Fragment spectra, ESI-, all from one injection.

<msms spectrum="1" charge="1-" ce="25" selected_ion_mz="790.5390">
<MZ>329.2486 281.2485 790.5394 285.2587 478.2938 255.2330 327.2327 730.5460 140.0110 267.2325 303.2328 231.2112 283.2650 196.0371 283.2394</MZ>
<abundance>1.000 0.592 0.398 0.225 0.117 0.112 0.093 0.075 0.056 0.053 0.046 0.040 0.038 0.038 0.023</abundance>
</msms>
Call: phosphatidylethanolamine; PE 18:1_22:5; C45H78NO8P; [M-H]-. Double-bond positions are not determined. Retention time: 9.4 min.
Peak assignments: m/z 140.0110 C2H7NO4P-; m/z 231.2112 C17H27-; m/z 255.2330 C16H31O2-; m/z 267.2325 C17H31O2-; m/z 281.2485 C18H33O2-; m/z 285.2587 C21H33-; m/z 303.2328 C20H31O2-; m/z 327.2327 C22H31O2-; m/z 329.2486 C22H33O2-; m/z 478.2938 C23H45NO7P-; m/z 790.5394 C45H77NO8P- (precursor)

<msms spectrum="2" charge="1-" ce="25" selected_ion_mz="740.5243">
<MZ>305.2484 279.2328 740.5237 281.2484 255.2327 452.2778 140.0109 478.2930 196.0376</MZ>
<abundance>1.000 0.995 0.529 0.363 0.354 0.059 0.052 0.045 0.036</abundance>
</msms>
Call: phosphatidylethanolamine; PE 36:3; C41H76NO8P; [M-H]-. Sum composition; the individual chains are not resolved. Retention time: 9.5 min.
Peak assignments: m/z 140.0109 C2H7NO4P-; m/z 255.2327 C16H31O2-; m/z 279.2328 C18H31O2-; m/z 281.2484 C18H33O2-; m/z 305.2484 C20H33O2-; m/z 452.2778 C21H43NO7P-; m/z 478.2930 C23H45NO7P-; m/z 740.5237 C41H75NO8P- (precursor)

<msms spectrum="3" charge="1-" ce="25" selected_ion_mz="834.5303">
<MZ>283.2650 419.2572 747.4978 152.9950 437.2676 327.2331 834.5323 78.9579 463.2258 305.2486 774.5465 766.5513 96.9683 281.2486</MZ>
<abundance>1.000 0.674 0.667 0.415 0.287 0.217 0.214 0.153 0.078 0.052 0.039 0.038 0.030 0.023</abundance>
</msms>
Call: PS 18:0_22:6, C46H78NO10P, [M-H]-; phosphatidylserine by its class-specific fragments. Retention time: 9.6 min.
Peak assignments: m/z 152.9950 C3H6O5P-; m/z 305.2486 C20H33O2-; m/z 327.2331 C22H31O2-; m/z 419.2572 C21H40O6P-; m/z 437.2676 C21H42O7P-; m/z 463.2258 C25H36O6P-; m/z 747.4978 C43H72O8P-; m/z 834.5323 C46H77NO10P- (precursor)

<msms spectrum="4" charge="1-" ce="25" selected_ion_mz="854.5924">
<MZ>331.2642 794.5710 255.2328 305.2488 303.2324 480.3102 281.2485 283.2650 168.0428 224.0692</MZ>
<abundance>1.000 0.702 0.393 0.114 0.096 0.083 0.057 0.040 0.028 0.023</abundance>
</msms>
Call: Level 3: PC 16:0_22:4 | C46H84NO8P | [M+HCOO]-. Retention time: 9.5 min.
Peak assignments: m/z 255.2328 C16H31O2-; m/z 281.2485 C18H33O2-; m/z 303.2324 C20H31O2-; m/z 305.2488 C20H33O2-; m/z 331.2642 C22H35O2-; m/z 480.3102 C23H47NO7P-; m/z 794.5710 C45H81NO8P-

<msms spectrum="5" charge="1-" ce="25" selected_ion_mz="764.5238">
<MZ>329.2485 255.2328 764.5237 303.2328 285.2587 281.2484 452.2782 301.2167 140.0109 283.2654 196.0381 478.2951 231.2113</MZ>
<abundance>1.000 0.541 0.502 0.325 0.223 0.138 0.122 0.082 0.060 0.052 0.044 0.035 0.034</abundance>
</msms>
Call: Head-group and chain ions give phosphatidylethanolamine: PE 16:0_22:5, C43H76NO8P, [M-H]-. Double-bond positions are not determined. Retention time: 9.6 min.
Peak assignments: m/z 140.0109 C2H7NO4P-; m/z 196.0381 C5H11NO5P-; m/z 255.2328 C16H31O2-; m/z 281.2484 C18H33O2-; m/z 285.2587 C21H33-; m/z 301.2167 C20H29O2-; m/z 303.2328 C20H31O2-; m/z 329.2485 C22H33O2-; m/z 452.2782 C21H43NO7P-; m/z 764.5237 C43H75NO8P- (precursor)

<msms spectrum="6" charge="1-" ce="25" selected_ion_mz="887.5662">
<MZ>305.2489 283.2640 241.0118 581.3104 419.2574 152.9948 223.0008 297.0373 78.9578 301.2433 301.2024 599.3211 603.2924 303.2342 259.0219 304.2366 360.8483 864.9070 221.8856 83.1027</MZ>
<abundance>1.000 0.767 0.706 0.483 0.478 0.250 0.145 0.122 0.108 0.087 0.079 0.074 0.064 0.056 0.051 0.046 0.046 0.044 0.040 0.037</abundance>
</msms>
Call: Level 3: PI 18:0_20:3 | C47H85O13P | [M-H]-. Retention time: 9.5 min.
Peak assignments: m/z 152.9948 C3H6O5P-; m/z 223.0008 C6H8O7P-; m/z 241.0118 C6H10O8P-; m/z 259.0219 C6H12O9P-; m/z 283.2640 C18H35O2-; m/z 297.0373 C9H14O9P-; m/z 301.2024 C16H29O5-; m/z 305.2489 C20H33O2-; m/z 419.2574 C21H40O6P-; m/z 581.3104 C27H50O11P-; m/z 599.3211 C27H52O12P-; m/z 603.2924 C29H48O11P-

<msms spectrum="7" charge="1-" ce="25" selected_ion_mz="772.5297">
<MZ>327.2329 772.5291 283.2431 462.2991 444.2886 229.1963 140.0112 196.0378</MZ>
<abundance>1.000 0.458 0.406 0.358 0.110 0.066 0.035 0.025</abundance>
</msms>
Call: Ion C45H75NO7P-, likely [M-H]- of C45H76NO7P; structure open. Likely class: Glycerophospholipids. Retention time: 9.5 min.
Peak assignments: m/z 229.1963 C17H25-; m/z 283.2431 C21H31-; m/z 327.2329 C22H31O2-; m/z 444.2886 C23H43NO5P-; m/z 462.2991 C23H45NO6P-; m/z 772.5291 C45H75NO7P- (precursor)

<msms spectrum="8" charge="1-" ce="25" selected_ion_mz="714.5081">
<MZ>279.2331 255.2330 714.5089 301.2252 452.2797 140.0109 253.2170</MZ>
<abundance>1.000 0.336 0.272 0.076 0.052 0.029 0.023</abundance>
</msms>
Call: PE 16:0_18:2, C39H74NO8P, [M-H]-; phosphatidylethanolamine by its class-specific fragments. Retention time: 9.5 min.
Peak assignments: m/z 255.2330 C16H31O2-; m/z 279.2331 C18H31O2-; m/z 714.5089 C39H73NO8P- (precursor)

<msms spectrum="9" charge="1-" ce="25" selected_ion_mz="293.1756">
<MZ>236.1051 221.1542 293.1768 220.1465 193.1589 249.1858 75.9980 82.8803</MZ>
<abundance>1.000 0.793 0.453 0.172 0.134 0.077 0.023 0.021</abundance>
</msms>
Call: Ion C17H25O4-, likely [M-H]- of C17H26O4; structure open. Retention time: 9.6 min.
Peak assignments: m/z 193.1589 C13H21O-; m/z 220.1465 C14H20O2-•; m/z 221.1542 C14H21O2-; m/z 236.1051 C13H16O4-•; m/z 249.1858 C16H25O2-; m/z 293.1768 C17H25O4- (precursor)
Chance of each structure for C17H26O4 [M-H]-: CC(C)(C)C1=CC(O)(CCC(=O)O)C=C(C(C)(C)C)C1=O: 0.36; CCOC(=O)C1=CC(O)(C(C)(C)C)C(=O)C(C(C)(C)C)=C1: 0.04; (3,5-ditert-butyl-4-hydroxyphenyl) 3-hydroxypropanoate, CC(C)(C)c1cc(OC(=O)CCO)cc(C(C)(C)C)c1O: 0.04; something else: 0.56

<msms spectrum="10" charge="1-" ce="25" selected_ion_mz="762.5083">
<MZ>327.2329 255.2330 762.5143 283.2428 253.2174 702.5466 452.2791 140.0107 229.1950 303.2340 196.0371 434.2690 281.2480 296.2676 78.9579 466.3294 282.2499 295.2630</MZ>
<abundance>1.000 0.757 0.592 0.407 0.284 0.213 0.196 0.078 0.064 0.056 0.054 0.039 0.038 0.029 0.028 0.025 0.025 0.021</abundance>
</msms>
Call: [M-H]- of PE 16:0_22:6, C43H74NO8P (rule-based lipid annotation). Retention time: 9.4 min.
Peak assignments: m/z 196.0371 C5H11NO5P-; m/z 229.1950 C17H25-; m/z 253.2174 C16H29O2-; m/z 255.2330 C16H31O2-; m/z 283.2428 C21H31-; m/z 327.2329 C22H31O2-; m/z 762.5143 C43H73NO8P- (precursor)

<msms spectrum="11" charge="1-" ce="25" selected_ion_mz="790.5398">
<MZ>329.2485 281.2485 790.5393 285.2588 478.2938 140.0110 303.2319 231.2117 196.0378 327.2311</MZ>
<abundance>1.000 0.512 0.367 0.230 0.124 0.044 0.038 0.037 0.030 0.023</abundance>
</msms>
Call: Level 3: PE 18:1_22:5 | C45H78NO8P | [M-H]-. Chain lengths come from the fragments; sn-positions and double-bond positions are open. Retention time: 9.5 min.
Peak assignments: m/z 140.0110 C2H7NO4P-; m/z 281.2485 C18H33O2-; m/z 285.2588 C21H33-; m/z 329.2485 C22H33O2-; m/z 478.2938 C23H45NO7P-; m/z 790.5393 C45H77NO8P- (precursor)

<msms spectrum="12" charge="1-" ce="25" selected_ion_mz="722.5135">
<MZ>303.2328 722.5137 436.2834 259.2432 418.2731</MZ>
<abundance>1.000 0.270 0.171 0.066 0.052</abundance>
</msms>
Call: Ion C41H73NO7P-, likely [M-H]- of C41H74NO7P; structure open. Likely class: Glycerophospholipids. Retention time: 9.5 min.
Peak assignments: m/z 259.2432 C19H31-; m/z 303.2328 C20H31O2-; m/z 418.2731 C21H41NO5P-; m/z 436.2834 C21H43NO6P-; m/z 722.5137 C41H73NO7P- (precursor)

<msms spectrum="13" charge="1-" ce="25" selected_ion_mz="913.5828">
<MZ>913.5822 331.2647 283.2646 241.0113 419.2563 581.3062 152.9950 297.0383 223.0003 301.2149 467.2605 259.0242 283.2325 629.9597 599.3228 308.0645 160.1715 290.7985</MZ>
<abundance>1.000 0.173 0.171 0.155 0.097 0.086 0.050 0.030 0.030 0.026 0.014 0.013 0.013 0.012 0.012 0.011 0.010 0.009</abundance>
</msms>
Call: Head-group and chain ions give phosphatidylinositol: PI 18:0_22:4, C49H87O13P, [M-H]-. Retention time: 9.5 min.
Peak assignments: m/z 152.9950 C3H6O5P-; m/z 223.0003 C6H8O7P-; m/z 241.0113 C6H10O8P-; m/z 259.0242 C13H7O6-; m/z 283.2646 C18H35O2-; m/z 297.0383 C9H14O9P-; m/z 331.2647 C22H35O2-; m/z 419.2563 C21H40O6P-; m/z 913.5822 C49H86O13P- (precursor)

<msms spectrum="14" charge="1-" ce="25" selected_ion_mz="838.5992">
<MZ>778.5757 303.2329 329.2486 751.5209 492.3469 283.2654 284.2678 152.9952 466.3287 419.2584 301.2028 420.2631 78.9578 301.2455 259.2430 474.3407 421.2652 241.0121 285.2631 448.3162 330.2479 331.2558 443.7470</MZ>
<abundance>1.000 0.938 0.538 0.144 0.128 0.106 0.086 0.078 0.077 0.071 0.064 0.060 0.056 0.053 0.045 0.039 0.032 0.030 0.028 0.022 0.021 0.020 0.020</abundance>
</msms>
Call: Ion C47H85NO9P-, likely [M+HCOO]- of C46H84NO7P; structure open. Likely class: Glycerophospholipids. Retention time: 9.5 min.
Peak assignments: m/z 152.9952 C3H6O5P-; m/z 259.2430 C19H31-; m/z 303.2329 C20H31O2-; m/z 329.2486 C22H33O2-; m/z 419.2584 C28H35O3-; m/z 466.3287 C23H49NO6P-; m/z 492.3469 C25H51NO6P-; m/z 778.5757 C45H81NO7P-

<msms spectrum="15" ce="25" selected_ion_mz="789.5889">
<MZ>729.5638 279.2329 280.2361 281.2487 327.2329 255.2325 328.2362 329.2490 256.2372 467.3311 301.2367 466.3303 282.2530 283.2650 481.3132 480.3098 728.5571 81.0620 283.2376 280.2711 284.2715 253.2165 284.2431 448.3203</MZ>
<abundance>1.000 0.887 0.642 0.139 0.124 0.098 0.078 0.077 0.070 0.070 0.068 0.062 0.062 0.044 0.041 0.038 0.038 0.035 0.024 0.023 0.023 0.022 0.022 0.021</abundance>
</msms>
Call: Not annotated. Retention time: 9.5 min.

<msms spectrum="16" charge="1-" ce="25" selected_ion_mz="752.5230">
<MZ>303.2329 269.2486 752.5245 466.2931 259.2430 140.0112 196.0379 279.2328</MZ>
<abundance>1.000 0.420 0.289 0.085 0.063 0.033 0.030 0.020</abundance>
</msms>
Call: Level 3: PE 17:0_20:4 | C42H76NO8P | [M-H]-. Double-bond positions are not determined. Retention time: 9.5 min.
Peak assignments: m/z 259.2430 C19H31-; m/z 269.2486 C17H33O2-; m/z 303.2329 C20H31O2-; m/z 466.2931 C22H45NO7P-; m/z 752.5245 C42H75NO8P- (precursor)

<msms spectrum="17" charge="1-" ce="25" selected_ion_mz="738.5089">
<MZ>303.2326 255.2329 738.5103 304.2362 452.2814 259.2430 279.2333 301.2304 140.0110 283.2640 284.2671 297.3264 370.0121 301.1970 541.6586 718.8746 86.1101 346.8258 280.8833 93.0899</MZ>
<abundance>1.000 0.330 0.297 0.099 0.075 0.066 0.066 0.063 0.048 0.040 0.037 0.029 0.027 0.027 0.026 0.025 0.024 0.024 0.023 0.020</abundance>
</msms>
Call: [M-H]- of PE 16:0_20:4, C41H74NO8P (rule-based lipid annotation). Retention time: 9.5 min.
Peak assignments: m/z 140.0110 C2H7NO4P-; m/z 255.2329 C16H31O2-; m/z 259.2430 C19H31-; m/z 279.2333 C18H31O2-; m/z 283.2640 C18H35O2-; m/z 303.2326 C20H31O2-; m/z 738.5103 C41H73NO8P- (precursor)

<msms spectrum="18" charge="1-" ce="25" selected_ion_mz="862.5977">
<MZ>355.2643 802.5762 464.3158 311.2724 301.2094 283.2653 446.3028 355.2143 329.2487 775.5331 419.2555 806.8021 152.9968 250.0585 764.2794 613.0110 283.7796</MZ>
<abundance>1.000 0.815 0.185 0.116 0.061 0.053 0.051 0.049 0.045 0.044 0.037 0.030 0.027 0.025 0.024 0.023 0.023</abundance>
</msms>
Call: Ion C49H85NO9P-, likely [M+HCOO]- of C48H84NO7P; structure open. Likely class: Glycerophospholipids. Retention time: 9.5 min.
Peak assignments: m/z 329.2487 C22H33O2-; m/z 355.2643 C24H35O2-; m/z 446.3028 C23H45NO5P-; m/z 464.3158 C30H42NO3-; m/z 802.5762 C47H81NO7P-

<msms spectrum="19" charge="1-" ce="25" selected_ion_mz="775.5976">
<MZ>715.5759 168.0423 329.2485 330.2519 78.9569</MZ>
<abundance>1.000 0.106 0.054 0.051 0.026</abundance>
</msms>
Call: Fragments are those of a sphingomyelin. Mass fits SM 36:1;O2, C41H83N2O6P, as [M+HCOO]-. Retention time: 9.6 min.
Peak assignments: m/z 168.0423 C4H11NO4P-; m/z 329.2485 C22H33O2-; m/z 715.5759 C40H80N2O6P-

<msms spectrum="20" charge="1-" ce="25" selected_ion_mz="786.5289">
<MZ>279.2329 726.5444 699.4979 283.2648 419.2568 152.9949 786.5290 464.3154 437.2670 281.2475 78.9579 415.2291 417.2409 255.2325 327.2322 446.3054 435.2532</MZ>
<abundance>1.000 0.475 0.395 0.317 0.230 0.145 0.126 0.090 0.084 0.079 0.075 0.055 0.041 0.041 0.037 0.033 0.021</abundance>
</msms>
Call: phosphatidylserine; PS 18:0_18:2; C42H78NO10P; [M-H]-. Retention time: 9.5 min.
Peak assignments: m/z 152.9949 C3H6O5P-; m/z 255.2325 C16H31O2-; m/z 279.2329 C18H31O2-; m/z 281.2475 C18H33O2-; m/z 283.2648 C18H35O2-; m/z 417.2409 C21H38O6P-; m/z 419.2568 C21H40O6P-; m/z 437.2670 C21H42O7P-; m/z 464.3154 C23H47NO6P-; m/z 699.4979 C39H72O8P-; m/z 786.5290 C42H77NO10P- (precursor)

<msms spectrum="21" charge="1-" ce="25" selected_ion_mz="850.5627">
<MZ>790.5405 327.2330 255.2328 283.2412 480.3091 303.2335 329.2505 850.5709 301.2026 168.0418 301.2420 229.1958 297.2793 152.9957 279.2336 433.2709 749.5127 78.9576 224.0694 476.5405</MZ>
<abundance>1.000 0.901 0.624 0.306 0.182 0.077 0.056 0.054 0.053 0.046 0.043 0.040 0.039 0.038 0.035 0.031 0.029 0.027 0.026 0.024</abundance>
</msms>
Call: phosphatidylcholine; PC 16:0_22:6; C46H80NO8P; [M+HCOO]-. Retention time: 9.5 min.
Peak assignments: m/z 255.2328 C16H31O2-; m/z 301.2026 C16H29O5-; m/z 303.2335 C20H31O2-; m/z 327.2330 C22H31O2-; m/z 480.3091 C23H47NO7P-; m/z 790.5405 C45H77NO8P-

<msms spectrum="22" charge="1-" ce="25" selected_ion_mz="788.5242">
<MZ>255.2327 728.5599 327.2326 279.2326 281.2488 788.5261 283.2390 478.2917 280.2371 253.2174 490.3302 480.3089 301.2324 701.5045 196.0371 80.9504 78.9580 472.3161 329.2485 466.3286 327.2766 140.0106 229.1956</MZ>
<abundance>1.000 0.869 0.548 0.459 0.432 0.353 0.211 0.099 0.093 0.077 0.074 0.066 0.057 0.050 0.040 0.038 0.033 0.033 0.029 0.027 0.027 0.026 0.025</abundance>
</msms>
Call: phosphatidylethanolamine; PE 18:1_22:6; C45H76NO8P; [M-H]-. Double-bond positions are not determined. Retention time: 9.5 min.
Peak assignments: m/z 196.0371 C5H11NO5P-; m/z 253.2174 C16H29O2-; m/z 255.2327 C16H31O2-; m/z 279.2326 C18H31O2-; m/z 281.2488 C18H33O2-; m/z 327.2326 C22H31O2-; m/z 480.3089 C23H47NO7P-; m/z 490.3302 C25H49NO6P-; m/z 788.5261 C45H75NO8P- (precursor)

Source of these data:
Species: Mus musculus
MS platform: Thermo Q Exactive Plus Orbitrap
Run details: genotype: wild type; method: negative mode, reversed phase C18; treatment: 24 h fasting then N-acetylcysteine; material: liver; time: 3 h NAC
Project: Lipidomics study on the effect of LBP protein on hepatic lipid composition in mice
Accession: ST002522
